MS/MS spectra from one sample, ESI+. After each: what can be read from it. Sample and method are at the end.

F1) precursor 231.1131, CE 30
158.0966; 100 "C11H12N+ (loss of C2H3NO2)" | 72.0813; 72 "C4H10N+" | 86.0966; 60 | 188.0704; 33 "C11H10NO2+ (loss of C2H5N)" | 214.0868; 27 "C13H12NO2+ (loss of NH3)" | 68.0623; 24 | 132.1019; 21 | 130.0653; 19 "C9H8N+" | 231.1143; 17 "C13H15N2O2+ (precursor)" | 168.0808; 16 "C12H10N+ (loss of CH5NO2)" | 174.1278; 16 | 146.0602; 14 "C9H8NO+ (loss of C4H7NO)" | 144.0807; 9 "C10H10N+ (loss of C3H5NO2)" | 74.0243; 7 "C2H4NO2+" | 102.0549; 7 "C4H8NO2+" | 55.0550; 5 "C4H7+" | 119.0696; 4
Annotation: [M+H]+ of C13H14N2O2: Tetrahydroharman-3-carboxylic acid, CC1NC(C(=O)O)Cc2c1[nH]c1ccccc21, or an isomer much like it. Estimated probability 0.91. Observed at 5.7 min.
Candidates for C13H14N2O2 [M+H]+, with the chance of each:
- Tetrahydroharman-3-carboxylic acid, CC1NC(C(=O)O)Cc2c1[nH]c1ccccc21: 37%
- CC1c2c([nH]c3ccccc23)CNC1C(=O)O: 4%
- something else: 59%

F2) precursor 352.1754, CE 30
121.0647; 100 "C8H9O+" | 95.0490; 25 "C6H7O+" | 334.1654; 23 "C18H24NO5+ (loss of H2O)" | 81.0337; 20 "C5H5O+" | 260.1285; 18 "C15H18NO3+ (loss of C3H8O3)" | 352.1766; 17 "C18H26NO6+ (precursor)" | 123.0440; 16 "C7H7O2+" | 138.0911; 14 "C8H12NO+" | 164.0702; 10 "C9H10NO2+" | 290.1382; 7 "C16H20NO4+ (loss of C2H6O2)" | 107.0490; 7 "C7H7O+" | 67.0547; 6 "C5H7+" | 79.0545; 6 "C6H7+" | 70.0656; 6 "C4H8N+" | 135.0438; 5 "C8H7O2+" | 83.0494; 5 "C5H7O+" | 109.0646; 5 "C7H9O+" | 86.0965; 4 "C5H12N+" | 75.0445; 4 | 93.0698; 4 | 120.0809; 4 | 153.0546; 4
Annotation: C18H26NO6+; most likely C18H25NO6 as [M+H]+. No structure assigned. Class: Phenols. Estimated probability 0.90. Observed at 5.8 min.
Candidates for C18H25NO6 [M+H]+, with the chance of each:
- CC(O)C(O)C(O)C(O)C=CC=CC(=O)NCCc1ccc(O)cc1 (in silico): 21%
- something else: 79%

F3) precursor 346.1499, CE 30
85.0286; 100 "C4H5O2+" | 121.0646; 81 "C8H9O+" | 86.0966; 49 | 145.0494; 49 "C6H9O4+" | 201.1229; 41 | 72.0812; 37 | 127.0387; 34 "C6H7O3+" | 167.0701; 28 "C9H11O3+" | 187.1073; 24 | 229.1186; 22 | 97.0284; 19 "C5H5O2+" | 163.0602; 18 "C6H11O5+" | 70.0656; 17 | 215.1026; 10 | 187.1434; 10 | 69.0336; 10 "C4H5O+" | 120.0802; 10 | 346.1491; 10 "C15H24NO8+ (precursor)" | 91.0391; 8 "C3H7O3+" | 129.1021; 8 | 84.0810; 8 | 61.0293; 6 "C2H5O2+"
Annotation: Composition C15H24NO8+; not identified further. Estimated probability 1.00. Observed at 5.9 min.

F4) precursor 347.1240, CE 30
347.1241; 100 "C17H19N2O6+ (precursor)" | 226.0869; 13 "C14H12NO2+" | 287.1028; 13 "C15H15N2O4+ (loss of C2H4O2)" | 241.0966; 11 "C14H13N2O2+" | 72.0812; 11 "C4H10N+" | 86.0965; 8 "C5H12N+" | 138.0552; 7 "C7H8NO2+" | 269.0916; 7 "C15H13N2O3+ (loss of C2H6O3)" | 301.1188; 7 "C16H17N2O4+ (loss of CH2O2)" | 182.0809; 6 "C9H12NO3+" | 166.0500; 6 "C8H8NO3+" | 286.1063; 5 | 268.0971; 5 "C16H14NO3+ (loss of CH5NO3)" | 70.0656; 5 "C4H8N+" | 319.1280; 5 "C16H19N2O5+ (loss of CO)" | 202.1267; 5 | 164.0704; 5 "C9H10NO2+" | 284.0914; 4 "C16H14NO4+ (loss of CH5NO2)" | 84.0810; 4 "C5H10N+" | 198.0921; 4 "C13H12NO+" | 283.1067; 4 | 256.0960; 4 "C15H14NO3+ (loss of C2H5NO3)"
Annotation: Composition C17H19N2O6+; not identified further. Estimated probability 0.91. Observed at 5.8 min.

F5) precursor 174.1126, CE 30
72.0812; 100 "C4H10N+" | 132.0809; 34 | 118.0863; 30 "C5H12NO2+ (loss of C3H4O)" | 128.1070; 21 "C7H14NO+ (loss of CH2O2)" | 104.0705; 16 "C4H10NO2+ (loss of C4H6O)" | 58.0658; 16 "C3H8N+" | 67.9588; 14 | 57.0341; 10 "C3H5O+" | 118.0647; 10 | 87.0441; 9 "C4H7O2+ (loss of C4H9NO)" | 159.1043; 9 | 67.9547; 7 | 145.0884; 6 | 106.0650; 5 "C7H8N+ (loss of CH8O3)" | 71.0496; 4 | 144.0804; 3 | 130.0319; 3 | 91.0533; 3 | 160.9266; 3
Annotation: C8H16NO3+; most likely C8H15NO3 as [M+H]+. No structure assigned. Estimated probability 0.97. Observed at 5.9 min.

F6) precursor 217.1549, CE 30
146.1176; 100 "C7H16NO2+ (loss of C3H5NO)" | 86.0966; 78 "C5H12N+" | 157.1337; 13 "C8H17N2O+ (loss of C2H4O2)" | 217.1577; 7 | 70.0656; 6 "C4H8N+" | 171.1158; 6 | 155.0705; 6 | 199.1119; 5 | 180.9618; 5 | 186.1131; 5 "C9H16NO3+ (loss of CH5N)" | 69.0703; 5 "C5H9+" | 189.0815; 5
Annotation: C10H21N2O3+; most likely C10H20N2O3 as [M+H]+. No structure assigned. Estimated probability 0.98. Observed at 5.8 min.

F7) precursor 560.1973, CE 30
127.0393; 100 "C6H7O3+" | 560.1943; 81 "C24H34NO14+ (precursor)" | 85.0287; 55 "C4H5O2+" | 109.0286; 55 "C6H5O2+" | 110.0599; 43 "C6H8NO+" | 103.0388; 39 "C4H7O3+" | 86.0966; 32 "C5H12N+" | 145.0496; 31 "C6H9O4+" | 81.0336; 27 "C5H5O+" | 187.0598; 27 "C8H11O5+" | 99.0441; 25 "C5H7O2+" | 72.0814; 25 "C4H10N+" | 200.0713; 25 "C12H10NO2+" | 70.0657; 24 "C4H8N+" | 172.0756; 23 "C11H10NO+" | 542.1846; 22 | 69.0340; 21 "C4H5O+" | 134.0596; 16 "C8H8NO+" | 97.0282; 16 "C5H5O2+" | 506.1683; 16 | 356.9191; 16 | 51.9785; 14
Annotation: Ion formula probably C24H34NO14+. Estimated probability 0.70. Observed at 5.8 min.

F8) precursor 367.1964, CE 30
103.0389; 100 "C4H7O3+" | 89.0597; 55 "C4H9O2+" | 87.0441; 38 "C4H7O2+" | 133.0859; 27 | 147.0652; 17 "C6H11O4+" | 131.0700; 12 "C6H11O3+" | 59.0498; 9 "C3H7O+" | 191.0910; 9 "C8H15O5+" | 70.0656; 9 | 177.1118; 7 "C8H17O4+" | 175.0964; 5 "C8H15O4+" | 86.0966; 5 | 103.0754; 4 "C5H11O2+" | 72.0812; 4 | 163.0967; 4 | 235.1184; 3 | 207.1227; 2 | 73.0289; 2 | 77.0599; 2
Annotation: C16H31O9+; most likely C16H30O9 as [M+H]+. No structure assigned. Estimated probability 0.92. Observed at 5.8 min.
Candidates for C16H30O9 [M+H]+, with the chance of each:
- O=C1COCCOCCOCCOCCOCCOCCOCCO1 (in silico): 17%
- something else: 83%

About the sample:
MS platform: Thermo Scientific Q Exactive Plus
